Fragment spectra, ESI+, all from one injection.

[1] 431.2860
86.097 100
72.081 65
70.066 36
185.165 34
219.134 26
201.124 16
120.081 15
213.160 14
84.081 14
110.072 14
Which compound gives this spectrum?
C20H39N4O6+; most likely C20H38N4O6 as [M+H]+. No structure assigned. Likely class: Polypeptides. Retention time: 3.0 min.
Peak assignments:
- 70.066 = C4H8N+
- 72.081 = C4H10N+
- 84.081 = C5H10N+
- 86.097 = C5H12N+
- 110.072 = C5H8N3+
- 120.081 = C8H10N+
- 185.165 = C10H21N2O+
- 201.124 = C9H17N2O3+
- 213.160 = C11H21N2O2+
- 219.134 = C9H19N2O4+

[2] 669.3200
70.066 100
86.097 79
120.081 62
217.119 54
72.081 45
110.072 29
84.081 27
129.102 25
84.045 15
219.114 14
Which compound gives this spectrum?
Ion formula C33H45N6O9+; adduct and structure open. Likely class: Carboxylic acids and derivatives. Retention time: 3.0 min.
Peak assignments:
- 70.066 = C4H8N+
- 72.081 = C4H10N+
- 84.045 = C4H6NO+
- 84.081 = C5H10N+
- 86.097 = C5H12N+
- 110.072 = C5H8N3+
- 120.081 = C8H10N+
- 129.102 = C6H13N2O+
- 217.119 = C9H17N2O4+
- 219.114 = C12H15N2O2+

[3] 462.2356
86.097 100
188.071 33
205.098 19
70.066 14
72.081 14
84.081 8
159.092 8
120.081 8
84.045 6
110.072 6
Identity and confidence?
C22H32N5O6+; most likely C22H31N5O6 as [M+H]+. No structure assigned. Likely class: Polypeptides. Retention time: 3.1 min.
Peak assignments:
- 70.066 = C4H8N+
- 72.081 = C4H10N+
- 84.045 = C4H6NO+
- 84.081 = C5H10N+
- 86.097 = C5H12N+
- 110.072 = C5H8N3+
- 120.081 = C8H10N+
- 159.092 = C10H11N2+
- 188.071 = C11H10NO2+
- 205.098 = C11H13N2O2+

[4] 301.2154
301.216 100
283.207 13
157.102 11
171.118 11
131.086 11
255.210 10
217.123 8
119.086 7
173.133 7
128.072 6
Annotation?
Ion formula C20H29O2+; adduct and structure open. Retention time: 4.4 min.
Peak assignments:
- 119.086 = C9H11+
- 131.086 = C10H11+
- 157.102 = C12H13+
- 171.118 = C13H15+
- 173.133 = C13H17+
- 217.123 = C14H17O2+ (C6H12 lost)
- 255.210 = C19H27+ (CH2O2 lost)
- 283.207 = C20H27O+ (H2O lost)
- 301.216 = precursor

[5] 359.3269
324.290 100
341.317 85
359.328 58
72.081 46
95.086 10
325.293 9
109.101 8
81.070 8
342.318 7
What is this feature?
C20H43N2O3+; most likely C20H42N2O3 as [M+H]+. No structure assigned. Retention time: 4.6 min.
Candidates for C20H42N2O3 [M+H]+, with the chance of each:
- NCCCCNC(=O)CCCCCCCCC(O)CCCCCCO (in silico), p=9%
- NCCCCNC(=O)CCCCCCCC(O)CCCCCCCO (in silico), p=7%
- not listed, p=84%
Peak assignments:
- 72.081 = C4H10N+
- 81.070 = C6H9+
- 95.086 = C7H11+
- 109.101 = C8H13+
- 324.290 = C20H38NO2+ (H2O + NH3 lost)
- 341.317 = C20H41N2O2+ (H2O lost)
- 359.328 = precursor

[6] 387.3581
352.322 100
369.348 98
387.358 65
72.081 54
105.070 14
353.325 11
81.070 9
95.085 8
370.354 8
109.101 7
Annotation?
C22H47N2O3+; most likely C22H46N2O3 as [M+H]+. No structure assigned. Retention time: 5.2 min.
Candidates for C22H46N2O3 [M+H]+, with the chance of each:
- CCCCCCCCC(O)C(O)CCCCCCCC(=O)NCCCCN (in silico), p=11%
- not listed, p=89%
Peak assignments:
- 72.081 = C4H10N+
- 81.070 = C6H9+
- 95.085 = C7H11+
- 105.070 = C8H9+
- 109.101 = C8H13+
- 352.322 = C22H42NO2+ (H2O + NH3 lost)
- 369.348 = C22H45N2O2+ (H2O lost)
- 387.358 = precursor

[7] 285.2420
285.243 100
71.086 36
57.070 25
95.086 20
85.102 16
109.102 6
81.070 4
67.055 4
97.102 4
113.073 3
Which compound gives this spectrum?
Ion formula C17H33O3+; adduct and structure open. Retention time: 5.6 min.
Peak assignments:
- 57.070 = C4H9+
- 67.055 = C5H7+
- 71.086 = C5H11+
- 81.070 = C6H9+
- 85.102 = C6H13+
- 95.086 = C7H11+
- 97.102 = C7H13+
- 109.102 = C8H13+
- 285.243 = precursor

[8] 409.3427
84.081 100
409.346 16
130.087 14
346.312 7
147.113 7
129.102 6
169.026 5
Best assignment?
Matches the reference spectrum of FA 18:2 amide of lysine: C24H44N2O3, ion [M+H]+. Retention time: 5.9 min.
Peak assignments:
- 84.081 = C5H10N+
- 129.102 = C6H13N2O+
- 130.087 = C6H12NO2+
- 147.113 = C6H15N2O2+
- 409.346 = precursor

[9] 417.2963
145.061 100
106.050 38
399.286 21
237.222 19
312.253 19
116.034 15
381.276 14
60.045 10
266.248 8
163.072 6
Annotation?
C21H41N2O6+; most likely C21H40N2O6 as [M+H]+. No structure assigned. Likely class: Carboxylic acids and derivatives. Retention time: 6.0 min.
Candidates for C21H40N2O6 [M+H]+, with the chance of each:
- CCCCCCCCCCCCCC(O)CC(=O)NCC(=O)NC(CO)C(=O)O (in silico), p=15%
- CC(C)CCCCCCCCCCC(O)CC(=O)NCC(=O)NC(CO)C(=O)O (in silico), p=6%
- not listed, p=79%
Peak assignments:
- 60.045 = C2H6NO+
- 106.050 = C3H8NO3+
- 116.034 = C4H6NO3+
- 145.061 = C5H9N2O3+
- 163.072 = C5H11N2O4+
- 237.222 = C16H29O+
- 266.248 = C17H32NO+
- 312.253 = C18H34NO3+
- 381.276 = C21H37N2O4+ (2 H2O lost)
- 399.286 = C21H39N2O5+ (H2O lost)

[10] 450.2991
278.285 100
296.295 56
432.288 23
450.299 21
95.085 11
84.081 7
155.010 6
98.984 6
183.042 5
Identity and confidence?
Level 3: related to LPE O-16:1, with +C (+12.0000 Da). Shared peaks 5, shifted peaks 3. Ion C22H45NO6P+, neutral C22H44NO6P. The formula is firmer than the structure. Retention time: 6.2 min.
Peak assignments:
- 84.081 = C5H10N+
- 95.085 = C7H11+
- 98.984 = H4O4P+
- 155.010 = C3H8O5P+
- 278.285 = C19H36N+
- 296.295 = C19H38NO+
- 432.288 = C22H43NO5P+ (H2O lost)
- 450.299 = precursor

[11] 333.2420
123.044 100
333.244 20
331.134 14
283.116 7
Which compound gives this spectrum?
Ion formula C21H33O3+; adduct and structure open. Retention time: 6.3 min.
Peak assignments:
- 123.044 = C7H7O2+
- 333.244 = precursor

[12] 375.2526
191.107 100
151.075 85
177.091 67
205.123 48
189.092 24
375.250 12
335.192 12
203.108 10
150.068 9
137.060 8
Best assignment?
C23H35O4+; most likely C23H34O4 as [M+H]+. No structure assigned. Retention time: 6.5 min.
Candidates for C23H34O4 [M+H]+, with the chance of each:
- CC(=CCCC1(C)CCc2cc(O)c(C)c(C)c2O1)CCCC(C)C(=O)O, p=31%
- COc1cc(C)c2c(c1)CCC(C)(CCCC(C)CC=CC(C)C(=O)O)O2 (in silico), p=3%
- not listed, p=66%
Peak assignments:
- 137.060 = C8H9O2+
- 151.075 = C9H11O2+
- 177.091 = C11H13O2+
- 189.092 = C12H13O2+
- 191.107 = C12H15O2+
- 203.108 = C13H15O2+
- 205.123 = C13H17O2+
- 375.250 = precursor

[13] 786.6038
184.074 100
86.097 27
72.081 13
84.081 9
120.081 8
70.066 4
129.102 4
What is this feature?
PC 36:2, C44H84NO8P, [M+H]+; phosphatidylcholine by its class-specific fragments. Retention time: 6.6 min.
Peak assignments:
- 70.066 = C4H8N+
- 72.081 = C4H10N+
- 84.081 = C5H10N+
- 86.097 = C5H12N+
- 120.081 = C8H10N+
- 184.074 = C5H15NO4P+

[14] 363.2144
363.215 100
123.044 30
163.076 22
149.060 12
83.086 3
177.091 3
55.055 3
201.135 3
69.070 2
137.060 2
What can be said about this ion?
Ion formula C21H31O5+; adduct and structure open. Retention time: 6.8 min.
Peak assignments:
- 55.055 = C4H7+
- 69.070 = C5H9+
- 83.086 = C6H11+
- 123.044 = C7H7O2+
- 137.060 = C8H9O2+
- 149.060 = C9H9O2+
- 163.076 = C10H11O2+
- 177.091 = C11H13O2+
- 363.215 = precursor

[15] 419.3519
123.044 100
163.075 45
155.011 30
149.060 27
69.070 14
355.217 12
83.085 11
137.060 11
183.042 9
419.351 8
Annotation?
Ion formula C27H47O3+; adduct and structure open. Retention time: 7.0 min.
Candidates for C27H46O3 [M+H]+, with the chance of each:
- 1-(3,5-dihydroxyphenyl)henicosan-2-one, CCCCCCCCCCCCCCCCCCCC(=O)Cc1cc(O)cc(O)c1, p=5%
- 2-(21-hydroxyhenicos-1-enyl)benzene-1,3-diol, OCCCCCCCCCCCCCCCCCCCC=Cc1c(O)cccc1O, p=3%
- OCCCCCCC=CCCCCCCCCCCCCCc1cc(O)cc(O)c1 (in silico), p=3%
- not listed, p=89%
Peak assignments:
- 69.070 = C5H9+
- 83.085 = C6H11+
- 123.044 = C7H7O2+
- 137.060 = C8H9O2+
- 149.060 = C9H9O2+
- 163.075 = C10H11O2+
- 419.351 = precursor

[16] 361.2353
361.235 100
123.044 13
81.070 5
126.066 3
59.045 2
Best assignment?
Ion formula C20H34NaO4+; adduct and structure open. Retention time: 7.1 min.
Peak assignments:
- 81.070 = C6H9+
- 123.044 = C7H7O2+
- 361.235 = precursor

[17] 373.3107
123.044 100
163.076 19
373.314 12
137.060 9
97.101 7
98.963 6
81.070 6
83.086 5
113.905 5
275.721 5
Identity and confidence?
Ion formula C25H41O2+; adduct and structure open. Another ion of the same compound would help confirm this. Retention time: 7.4 min.
Peak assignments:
- 81.070 = C6H9+
- 83.086 = C6H11+
- 97.101 = C7H13+
- 123.044 = C7H7O2+
- 137.060 = C8H9O2+
- 163.076 = C10H11O2+
- 373.314 = precursor

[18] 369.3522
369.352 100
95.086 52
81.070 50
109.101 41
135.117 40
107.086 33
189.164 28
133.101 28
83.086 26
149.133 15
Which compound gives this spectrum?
Ion formula C27H45+; adduct and structure open. Likely class: Steroids and steroid derivatives. Retention time: 8.1 min.
Peak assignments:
- 81.070 = C6H9+
- 83.086 = C6H11+
- 95.086 = C7H11+
- 107.086 = C8H11+
- 109.101 = C8H13+
- 133.101 = C10H13+
- 135.117 = C10H15+
- 149.133 = C11H17+
- 189.164 = C14H21+
- 369.352 = precursor

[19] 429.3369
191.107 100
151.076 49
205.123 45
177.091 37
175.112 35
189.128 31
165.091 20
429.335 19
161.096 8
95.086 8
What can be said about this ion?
Ion formula C28H45O3+; adduct and structure open. Likely class: Prenol lipids. Retention time: 8.2 min.
Peak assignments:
- 95.086 = C7H11+
- 151.076 = C9H11O2+
- 161.096 = C11H13O+
- 165.091 = C10H13O2+
- 175.112 = C12H15O+
- 177.091 = C11H13O2+
- 189.128 = C13H17O+
- 191.107 = C12H15O2+
- 205.123 = C13H17O2+
- 429.335 = precursor

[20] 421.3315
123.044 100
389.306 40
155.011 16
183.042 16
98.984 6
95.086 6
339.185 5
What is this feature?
C26H45O4+; most likely C26H44O4 as [M+H]+. No structure assigned. Retention time: 8.3 min.
Peak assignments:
- 95.086 = C7H11+
- 123.044 = C7H7O2+
- 389.306 = C25H41O3+ (CH4O lost)

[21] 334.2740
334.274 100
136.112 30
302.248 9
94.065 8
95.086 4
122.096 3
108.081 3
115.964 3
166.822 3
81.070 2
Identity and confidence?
Ion formula C21H36NO2+; adduct and structure open. Retention time: 8.4 min.
Peak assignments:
- 81.070 = C6H9+
- 94.065 = C6H8N+
- 95.086 = C7H11+
- 108.081 = C7H10N+
- 122.096 = C8H12N+
- 136.112 = C9H14N+
- 302.248 = C20H32NO+ (CH4O lost)
- 334.274 = precursor

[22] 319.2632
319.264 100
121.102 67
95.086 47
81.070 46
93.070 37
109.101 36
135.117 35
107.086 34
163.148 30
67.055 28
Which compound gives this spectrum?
Ion formula C21H35O2+; adduct and structure open. Retention time: 8.6 min.
Peak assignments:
- 67.055 = C5H7+
- 81.070 = C6H9+
- 93.070 = C7H9+
- 95.086 = C7H11+
- 107.086 = C8H11+
- 109.101 = C8H13+
- 121.102 = C9H13+
- 135.117 = C10H15+
- 163.148 = C12H19+
- 319.264 = precursor

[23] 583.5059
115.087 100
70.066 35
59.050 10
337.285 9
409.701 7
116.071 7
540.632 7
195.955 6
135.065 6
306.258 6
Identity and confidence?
C34H67N2O5+; most likely C34H66N2O5 as [M+H]+. No structure assigned. Likely class: Carboxylic acids and derivatives. Retention time: 9.0 min.
Candidates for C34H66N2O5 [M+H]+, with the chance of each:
- NAOrn 14:0/15:0, CCCCCCCCCCCCCC(=O)OC(CCCCCCC)CCCCCCC(=O)NC(CCCN)C(=O)O, p=11%
- 5-amino-2-(9-decanoyloxynonadecanoylamino)pentanoic acid, CCCCCCCCCCC(CCCCCCCC(=O)NC(CCCN)C(=O)O)OC(=O)CCCCCCCCC, p=4%
- 5-amino-2-(9-undecanoyloxyoctadecanoylamino)pentanoic acid, CCCCCCCCCCC(=O)OC(CCCCCCCCC)CCCCCCCC(=O)NC(CCCN)C(=O)O, p=4%
- not listed, p=81%
Peak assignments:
- 59.050 = C3H7O+
- 70.066 = C4H8N+
- 115.087 = C5H11N2O+
- 116.071 = C5H10NO2+
- 135.065 = C5H11O4+
- 337.285 = C20H37N2O2+

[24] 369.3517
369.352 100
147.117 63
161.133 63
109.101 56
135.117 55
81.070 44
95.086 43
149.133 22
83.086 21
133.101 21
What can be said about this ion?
Ion formula C27H45+; adduct and structure open. Retention time: 10.1 min.
Peak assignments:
- 81.070 = C6H9+
- 83.086 = C6H11+
- 95.086 = C7H11+
- 109.101 = C8H13+
- 133.101 = C10H13+
- 135.117 = C10H15+
- 147.117 = C11H15+
- 149.133 = C11H17+
- 161.133 = C12H17+
- 369.352 = precursor

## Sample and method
Organism: Mus musculus
Instrument: Q Exactive
Sample: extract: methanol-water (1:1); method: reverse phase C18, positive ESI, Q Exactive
Project: ABX 3D Mouse Plates 1-16
Repository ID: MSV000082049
